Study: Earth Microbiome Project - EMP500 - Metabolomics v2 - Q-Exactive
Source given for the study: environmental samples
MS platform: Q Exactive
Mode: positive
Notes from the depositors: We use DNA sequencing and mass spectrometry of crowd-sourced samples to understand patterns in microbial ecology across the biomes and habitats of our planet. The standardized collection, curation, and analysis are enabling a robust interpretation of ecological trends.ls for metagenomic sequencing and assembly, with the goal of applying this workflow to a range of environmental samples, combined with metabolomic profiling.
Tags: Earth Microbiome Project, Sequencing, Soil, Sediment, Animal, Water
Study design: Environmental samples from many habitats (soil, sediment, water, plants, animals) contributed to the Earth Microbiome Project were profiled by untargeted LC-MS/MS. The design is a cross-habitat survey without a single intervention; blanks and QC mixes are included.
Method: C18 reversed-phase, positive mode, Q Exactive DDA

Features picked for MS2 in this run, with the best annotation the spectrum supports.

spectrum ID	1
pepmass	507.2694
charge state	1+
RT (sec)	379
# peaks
195.0031 / 100 C3H9NaO6P+
507.2668 / 51 precursor
313.2748 / 48 C19H37O3+
176.9924 / 35 C3H7NaO5P+
415.2227 / 13 C19H37NaO6P+
57.0704 / 11 C4H9+
95.0856 / 11 C7H11+
71.0859 / 11 C5H11+
85.1013 / 7 C6H13+
489.2613 / 5
109.1011 / 5 C8H13+
81.0701 / 5 C6H9+
313.1033 / 4
67.0545 / 3
331.8095 / 3
85.0451 / 3
214.8512 / 3
283.2285 / 3
222.8843 / 3
Annotation: Lipid LPG 16:0 (C22H45O9P, [M+Na]+); chains and positions are not fixed. Confidence 0.91.

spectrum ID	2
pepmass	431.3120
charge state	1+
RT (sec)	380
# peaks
145.0609 / 100 C5H9N2O3+
106.0499 / 40 C3H8NO3+
413.3013 / 23 C22H41N2O5+
326.2690 / 22 C19H36NO3+
298.2743 / 16 C18H36NO2+
116.0343 / 15 C4H6NO3+
280.2636 / 14 C18H34NO+
395.2913 / 13 C22H39N2O4+
60.0449 / 10 C2H6NO+
163.0714 / 7 C5H11N2O4+
97.1013 / 5 C7H13+
187.0714 / 4 C7H11N2O4+
251.2370 / 4 C17H31O+
83.0858 / 4
233.2263 / 4
88.0394 / 3
95.0860 / 3
121.1010 / 3
57.0704 / 3
81.0700 / 3
71.0858 / 3
135.1165 / 3
Annotation: C22H43N2O6+; most likely C22H42N2O6 as [M+H]+. No structure assigned. Class: Carboxylic acids and derivatives. Confidence 1.00.
Candidates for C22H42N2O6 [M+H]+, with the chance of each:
- N-3-hydroxy-13-methyl-hexadecanoyl glycyl-serine, CC(C)CCCCCCCCCCCC(O)CC(=O)NCC(=O)NC(CO)C(=O)O (30%)
- CCCCCCCCCCCCCCC(O)CC(=O)NCC(=O)NC(CO)C(=O)O (in silico) (3%)
- CCCC(C)CCCCCCCCCC(O)CC(=O)NCC(=O)NC(CO)C(=O)O (3%)
- other (64%)

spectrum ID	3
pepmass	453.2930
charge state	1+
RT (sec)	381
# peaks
453.2935 / 100 precursor
128.0319 / 14 C3H7NNaO3+
366.2620 / 14 C19H37NNaO4+
62.0605 / 7 C2H8NO+
435.2835 / 6 C22H40N2NaO5+
75.0443 / 3 C3H7O2+
110.0211 / 2 C3H5NNaO2+
97.1009 / 2 C7H13+
98.9842 / 2
348.2501 / 1 C19H35NNaO3+
81.0699 / 1 C6H9+
83.0856 / 1 C6H11+
123.1172 / 1 C9H15+
121.1007 / 1 C9H13+
140.0317 / 1 C4H7NNaO3+
69.0701 / 1 C5H9+
95.0853 / 1 C7H11+
288.7144 / 1
Annotation: C22H42N2NaO6+; most likely C22H42N2O6 as [M+Na]+. No structure assigned. Confidence 0.95.
Candidates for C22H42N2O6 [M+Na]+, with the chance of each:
- N-3-hydroxy-13-methyl-hexadecanoyl glycyl-serine, CC(C)CCCCCCCCCCCC(O)CC(=O)NCC(=O)NC(CO)C(=O)O (44%)
- CCCCCCCCCCCCCCC(O)CC(=O)NCC(=O)NC(CO)C(=O)O (in silico) (5%)
- other (51%)

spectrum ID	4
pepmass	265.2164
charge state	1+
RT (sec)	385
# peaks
95.0856 / 100 C7H11+
81.0701 / 86 C6H9+
109.1013 / 46 C8H13+
265.2163 / 43 precursor
67.0546 / 39 C5H7+
123.1169 / 19 C9H15+
121.1013 / 12 C9H13+
93.0700 / 11 C7H9+
69.0703 / 10 C5H9+
85.0649 / 10 C5H9O+
57.0704 / 10 C4H9+
147.1169 / 10 C11H15+
107.0856 / 9 C8H11+
99.0805 / 9 C6H11O+
71.0859 / 8 C5H11+
79.0545 / 8 C6H7+
135.1168 / 7 C10H15+
133.1012 / 7 C10H13+
55.0548 / 7 C4H7+
83.0858 / 7 C6H11+
149.1325 / 6 C11H17+
247.2054 / 6 C17H27O+
Annotation: The ion is C17H29O2+. Confidence 1.00.

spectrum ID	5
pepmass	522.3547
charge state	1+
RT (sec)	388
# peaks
184.0735 / 100 C5H15NO4P+
104.1071 / 50 C5H14NO+
86.0967 / 16 C5H12N+
195.0040 / 15
60.0814 / 4 C3H10N+
328.2935 / 4
118.1540 / 3
435.8458 / 3
115.0805 / 3
210.0285 / 3
147.1185 / 3
86.1010 / 3
100.1117 / 2
118.9634 / 2
Annotation: Lipid: LPC 18:1 (C26H52NO7P, [M+H]+).

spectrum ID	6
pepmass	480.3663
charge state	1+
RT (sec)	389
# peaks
393.2977 / 100 C22H42NaO4+
377.3029 / 32 C22H42NaO3+
480.3665 / 29 precursor
339.2894 / 2
Annotation: The ion is C26H51NNaO5+. Another ion of the same compound would help confirm this. Confidence 0.94.

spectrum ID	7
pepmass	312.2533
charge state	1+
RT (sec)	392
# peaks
312.2535 / 100 precursor
270.2427 / 52 C16H32NO2+
60.0449 / 36 C2H6NO+
252.2322 / 25 C16H30NO+
69.0703 / 19 C5H9+
83.0856 / 13 C6H11+
81.0702 / 12 C6H9+
97.1011 / 12 C7H13+
95.0854 / 12 C7H11+
109.1016 / 10 C8H13+
114.1278 / 10 C7H16N+
217.1962 / 10 C16H25+
76.0396 / 10 C2H6NO2+
121.1013 / 9 C9H13+
235.2061 / 8 C16H27O+
294.2428 / 8 C18H32NO2+
55.0547 / 8 C4H7+
111.1170 / 7 C8H15+
172.1333 / 6 C9H18NO2+
67.0546 / 6 C5H7+
57.0703 / 5 C4H9+
137.1328 / 5 C10H17+
Annotation: The ion is C18H34NO3+. Confidence 0.99.

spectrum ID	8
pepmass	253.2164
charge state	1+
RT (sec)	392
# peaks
57.0704 / 100 C4H9+
95.0855 / 69 C7H11+
109.1012 / 57 C8H13+
81.0701 / 53 C6H9+
127.1120 / 49 C8H15O+
67.0546 / 36 C5H7+
123.1170 / 24 C9H15+
253.2161 / 23 precursor
69.0702 / 22 C5H9+
235.2064 / 22 C16H27O+
83.0858 / 22 C6H11+
121.1013 / 20 C9H13+
97.1011 / 18 C7H13+
217.1952 / 17 C16H25+
107.0855 / 16 C8H11+
147.1173 / 14
135.1170 / 14 C10H15+
137.1326 / 14 C10H17+
133.1010 / 14 C10H13+
111.0806 / 13 C7H11O+
55.0549 / 13 C4H7+
93.0698 / 12 C7H9+
Annotation: The ion is C16H29O2+. Confidence 1.00.

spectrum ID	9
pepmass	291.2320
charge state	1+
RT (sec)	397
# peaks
291.2316 / 100 precursor
93.0700 / 49 C7H9+
107.0855 / 40 C8H11+
121.1013 / 27 C9H13+
135.1167 / 23 C10H15+
95.0856 / 20 C7H11+
79.0545 / 18 C6H7+
81.0700 / 18 C6H9+
149.1327 / 15 C11H17+
67.0546 / 14 C5H7+
147.1168 / 13 C11H15+
133.1011 / 13 C10H13+
69.0703 / 13 C5H9+
57.0704 / 12 C4H9+
109.1012 / 11 C8H13+
91.0544 / 10 C7H7+
85.0653 / 10 C5H9O+
163.1489 / 9 C12H19+
227.0955 / 9
273.2203 / 9
83.0856 / 9 C6H11+
119.0854 / 8 C9H11+
Annotation: The ion is C19H31O2+. Confidence 1.00.

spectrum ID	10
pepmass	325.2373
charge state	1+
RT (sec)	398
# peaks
293.2110 / 100 C18H29O3+
123.0806 / 30 C8H11O+
275.2011 / 25 C18H27O2+
81.0701 / 24 C6H9+
109.0649 / 22 C7H9O+
95.0856 / 14 C7H11+
67.0547 / 13 C5H7+
83.0857 / 12 C6H11+
121.1012 / 11 C9H13+
137.0964 / 11 C9H13O+
69.0702 / 10 C5H9+
71.0495 / 10 C4H7O+
99.0805 / 10 C6H11O+
135.1168 / 9 C10H15+
71.0859 / 8 C5H11+
187.1483 / 7
159.1168 / 7 C12H15+
107.0855 / 7 C8H11+
141.0907 / 7 C8H13O2+
57.0340 / 7 C3H5O+
147.1178 / 7 C11H15+
85.0649 / 7 C5H9O+
Annotation: The ion is C19H33O4+. Confidence 0.99.

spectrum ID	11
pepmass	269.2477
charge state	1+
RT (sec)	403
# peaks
85.1013 / 100 C6H13+
81.0701 / 92 C6H9+
113.0961 / 83 C7H13O+
141.1274 / 60 C9H17O+
95.0856 / 49 C7H11+
123.1168 / 39 C9H15+
67.0546 / 39 C5H7+
57.0704 / 34 C4H9+
57.0339 / 20 C3H5O+
135.1167 / 19 C10H15+
69.0702 / 18 C5H9+
121.1012 / 16 C9H13+
93.0701 / 15 C7H9+
97.1013 / 15 C7H13+
83.0858 / 14 C6H11+
107.0858 / 14 C8H11+
55.0548 / 13 C4H7+
149.1328 / 13
99.0806 / 12 C6H11O+
269.2494 / 12 precursor
109.1011 / 10 C8H13+
169.1584 / 8 C11H21O+
Annotation: The ion is C17H33O2+. Confidence 1.00.

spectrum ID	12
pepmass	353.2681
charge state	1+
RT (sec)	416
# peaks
353.2663 / 100 precursor
81.0701 / 82 C6H9+
261.2213 / 77 C18H29O+
95.0855 / 75 C7H11+
67.0546 / 53 C5H7+
109.1012 / 42 C8H13+
121.1011 / 41 C9H13+
93.0700 / 38 C7H9+
135.1167 / 35 C10H15+
107.0857 / 30 C8H11+
123.1169 / 29 C9H15+
173.1326 / 24 C13H17+
149.1324 / 24 C11H17+
69.0703 / 23 C5H9+
83.0857 / 22 C6H11+
79.0544 / 20 C6H7+
163.1482 / 19 C12H19+
119.0857 / 18 C9H11+
243.2108 / 18 C18H27+
131.0856 / 17 C10H11+
147.1174 / 15 C11H15+
159.1170 / 14 C12H15+
Annotation: MG 18:3, C21H36O4, [M+H]+ (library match).

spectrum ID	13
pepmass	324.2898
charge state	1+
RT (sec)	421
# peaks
62.0605 / 100 C2H8NO+
324.2901 / 18 precursor
81.0701 / 11 C6H9+
95.0855 / 8 C7H11+
67.0547 / 6 C5H7+
109.1010 / 5 C8H13+
55.0547 / 5 C4H7+
69.0702 / 5 C5H9+
307.2639 / 5 C20H35O2+
306.2787 / 4 C20H36NO+
97.1011 / 4
135.1165 / 3
93.0700 / 3
133.1012 / 3
215.9776 / 3
123.1168 / 3
121.1014 / 2
163.2015 / 2
315.7687 / 2
251.7294 / 2
73.9165 / 2
166.8856 / 2
Annotation: Lipid NAE 18:2 (C20H37NO2, [M+H]+); chains and positions are not fixed. Confidence 0.97.

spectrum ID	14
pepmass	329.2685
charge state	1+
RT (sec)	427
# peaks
121.1012 / 100 C9H13+
219.2109 / 93 C16H27+
135.1168 / 82 C10H15+
81.0701 / 68 C6H9+
83.0857 / 63 C6H11+
95.0854 / 62 C7H11+
237.2211 / 55 C16H29O+
69.0702 / 52 C5H9+
67.0546 / 40 C5H7+
107.0854 / 40 C8H11+
97.1012 / 39 C7H13+
93.0700 / 39 C7H9+
149.1326 / 37 C11H17+
57.0703 / 31 C4H9+
123.1169 / 30 C9H15+
109.1011 / 28 C8H13+
97.0648 / 28 C6H9O+
55.0548 / 26 C4H7+
311.2579 / 25 C19H35O3+
163.1485 / 25 C12H19+
71.0858 / 23 C5H11+
79.0545 / 23 C6H7+
Annotation: C19H37O4+; most likely C19H36O4 as [M+H]+. No structure assigned. Confidence 0.97.

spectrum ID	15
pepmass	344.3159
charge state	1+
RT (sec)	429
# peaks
92.0706 / 100 C3H10NO2+
74.0603 / 75 C3H8NO+
326.3056 / 61 C20H40NO2+
344.3148 / 18 precursor
106.0863 / 12 C4H12NO2+
57.0704 / 4 C4H9+
326.3438 / 4
83.0859 / 4
88.0758 / 3
56.0499 / 3
335.7537 / 3
54.0846 / 2
Annotation: C20H42NO3+; most likely C20H41NO3 as [M+H]+. No structure assigned. Confidence 0.98.

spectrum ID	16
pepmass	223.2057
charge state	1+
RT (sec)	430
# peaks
141.1274 / 100 C9H17O+
223.2057 / 79 precursor
81.0701 / 58 C6H9+
95.0857 / 46 C7H11+
125.0961 / 39 C8H13O+
67.0547 / 33 C5H7+
55.0184 / 30 C3H3O+
57.0341 / 27 C3H5O+
123.1167 / 22 C9H15+
55.0547 / 21 C4H7+
113.0960 / 21 C7H13O+
85.1013 / 20 C6H13+
121.1011 / 19 C9H13+
83.0856 / 18 C6H11+
69.0702 / 17 C5H9+
97.0648 / 16 C6H9O+
57.0704 / 15 C4H9+
107.0855 / 14 C8H11+
97.1013 / 14 C7H13+
109.1013 / 12 C8H13+
93.0700 / 12 C7H9+
111.0805 / 12 C7H11O+
Annotation: The ion is C15H27O+. Confidence 1.00.

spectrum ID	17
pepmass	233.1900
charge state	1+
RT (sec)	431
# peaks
233.1902 / 100 precursor
121.1013 / 45 C9H13+
135.1167 / 36 C10H15+
95.0856 / 30 C7H11+
93.0700 / 26 C7H9+
81.0701 / 26 C6H9+
67.0547 / 25 C5H7+
215.1800 / 22 C16H23+
149.1327 / 19 C11H17+
107.0858 / 18 C8H11+
79.0544 / 15 C6H7+
109.1013 / 14 C8H13+
131.0856 / 11 C10H11+
133.1010 / 10 C10H13+
149.0960 / 10 C10H13O+
123.1169 / 9 C9H15+
145.1011 / 9 C11H13+
159.1166 / 8 C12H15+
119.0861 / 7 C9H11+
83.0859 / 7 C6H11+
57.0703 / 7 C4H9+
163.1485 / 6 C12H19+
Annotation: The ion is C16H25O+. Confidence 1.00.

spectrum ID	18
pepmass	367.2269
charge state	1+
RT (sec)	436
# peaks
367.2266 / 100 precursor
91.0543 / 70 C7H7+
105.0699 / 30 C8H9+
145.1012 / 26 C11H13+
117.0699 / 21 C9H9+
153.0546 / 19 C8H9O3+
209.1169 / 17 C12H17O3+
95.0855 / 16 C7H11+
159.1169 / 15 C12H15+
109.1012 / 14 C8H13+
155.0702 / 13 C8H11O3+
121.1011 / 11 C9H13+
125.0598 / 11 C7H9O2+
83.0493 / 8 C5H7O+
157.1010 / 7 C12H13+
119.0855 / 6 C9H11+
249.1494 / 6 C15H21O3+
167.0706 / 6 C9H11O3+
107.0858 / 6 C8H11+
93.0697 / 5 C7H9+
143.0856 / 5 C11H11+
131.0853 / 5 C10H11+
Annotation: The ion is C24H31O3+. Confidence 0.98.

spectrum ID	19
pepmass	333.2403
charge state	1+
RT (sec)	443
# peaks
333.2415 / 100 precursor
69.0703 / 10 C5H9+
81.0702 / 9 C6H9+
89.0599 / 7
67.0545 / 6 C5H7+
296.9864 / 6
121.1013 / 6 C9H13+
135.1166 / 6 C10H15+
93.0703 / 5 C7H9+
95.0856 / 5 C7H11+
170.8550 / 5
123.0452 / 5
57.0702 / 5 C4H9+
Annotation: The ion is C19H34NaO3+. Another ion of the same compound would help confirm this. Confidence 0.90.

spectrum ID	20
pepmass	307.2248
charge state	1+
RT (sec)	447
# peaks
307.2243 / 100 precursor
95.0855 / 50 C7H11+
81.0701 / 36 C6H9+
109.1012 / 33 C8H13+
67.0546 / 22 C5H7+
123.1169 / 13 C9H15+
69.0702 / 7 C5H9+
83.0858 / 5 C6H11+
121.1010 / 5 C9H13+
93.0700 / 4 C7H9+
97.1014 / 4 C7H13+
137.1328 / 4 C10H17+
289.2538 / 4
107.0857 / 4 C8H11+
57.0705 / 3 C4H9+
147.1171 / 3 C11H15+
135.1167 / 3 C10H15+
113.0957 / 3 C7H13O+
55.0547 / 2 C4H7+
151.1119 / 2 C10H15O+
85.0649 / 2 C5H9O+
149.0956 / 2 C10H13O+
Annotation: The ion is C17H32NaO3+. Another ion of the same compound would help confirm this. Confidence 0.98.

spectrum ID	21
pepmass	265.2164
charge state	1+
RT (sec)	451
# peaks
95.0856 / 100 C7H11+
81.0701 / 90 C6H9+
265.2162 / 83 precursor
109.1011 / 65 C8H13+
67.0546 / 49 C5H7+
57.0704 / 35 C4H9+
113.0962 / 28 C7H13O+
121.1010 / 27 C9H13+
85.1014 / 26 C6H13+
93.0700 / 23 C7H9+
155.1065 / 23 C9H15O2+
123.1166 / 23 C9H15+
135.1169 / 22 C10H15+
127.1119 / 18 C8H15O+
107.0855 / 18 C8H11+
79.0544 / 15 C6H7+
69.0703 / 15 C5H9+
125.0964 / 14 C8H13O+
247.2060 / 13 C17H27O+
55.0184 / 11 C3H3O+
149.1324 / 11 C11H17+
147.1166 / 11 C11H15+
Annotation: The ion is C17H29O2+. Confidence 1.00.

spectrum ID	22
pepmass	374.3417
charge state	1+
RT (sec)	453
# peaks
105.0699 / 100 C8H9+
374.3430 / 61 precursor
356.3327 / 4
282.2792 / 4 C18H36NO+
362.7146 / 4
169.8297 / 3
Annotation: The ion is C25H44NO+. Confidence 0.99.

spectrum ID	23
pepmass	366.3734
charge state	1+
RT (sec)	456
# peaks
268.3000 / 100 C18H38N+
366.3732 / 39 precursor
157.1014 / 4
97.1013 / 4
158.1047 / 3
95.0857 / 3
159.1170 / 2
58.0656 / 2
83.0859 / 2
Annotation: C24H48NO+; most likely C24H47NO as [M+H]+. No structure assigned. Confidence 0.83.

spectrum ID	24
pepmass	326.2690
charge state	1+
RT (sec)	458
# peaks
284.2589 / 100 C17H34NO2+
326.2694 / 95 precursor
60.0448 / 38 C2H6NO+
252.2326 / 37 C16H30NO+
186.2214 / 22 C12H28N+
217.1941 / 18
81.0700 / 15 C6H9+
95.0853 / 13 C7H11+
308.7442 / 12
55.0548 / 12 C4H7+
83.0857 / 11 C6H11+
293.0183 / 11
156.9179 / 11
143.1390 / 11
135.1168 / 11 C10H15+
109.1018 / 11 C8H13+
52.9156 / 9
60.9275 / 8
62.0603 / 8 C2H8NO+
Annotation: The ion is C19H36NO3+. Confidence 0.97.

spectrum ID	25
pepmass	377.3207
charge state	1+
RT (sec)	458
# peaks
377.3196 / 100 precursor
157.1013 / 51 C12H13+
159.1169 / 35 C12H15+
69.0702 / 20 C5H9+
171.1163 / 11 C13H15+
81.0701 / 8 C6H9+
149.1325 / 7 C11H17+
57.0703 / 7 C4H9+
119.0853 / 6 C9H11+
83.0858 / 5 C6H11+
93.0700 / 5 C7H9+
95.0857 / 5 C7H11+
173.1323 / 4 C13H17+
121.1015 / 4 C9H13+
109.1013 / 4 C8H13+
135.1168 / 4 C10H15+
107.0851 / 4 C8H11+
161.1330 / 3 C12H17+
291.6852 / 3
179.1429 / 3
79.9002 / 3
311.0010 / 3
Annotation: The ion is C28H41+. Confidence 0.99.
Candidates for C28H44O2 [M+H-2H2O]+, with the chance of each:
- CC1=C(C=CC2=CCCC3(C)C2CCC3C(C)C=CC(C)C(C)C)CC(O)CC1O (6%)
- CC(C)C(C)C=CC(C)C1CCC2C3=C(CCC21C)C1(C)CCC(O)CC1(O)C=C3 (in silico) (5%)
- other (89%)
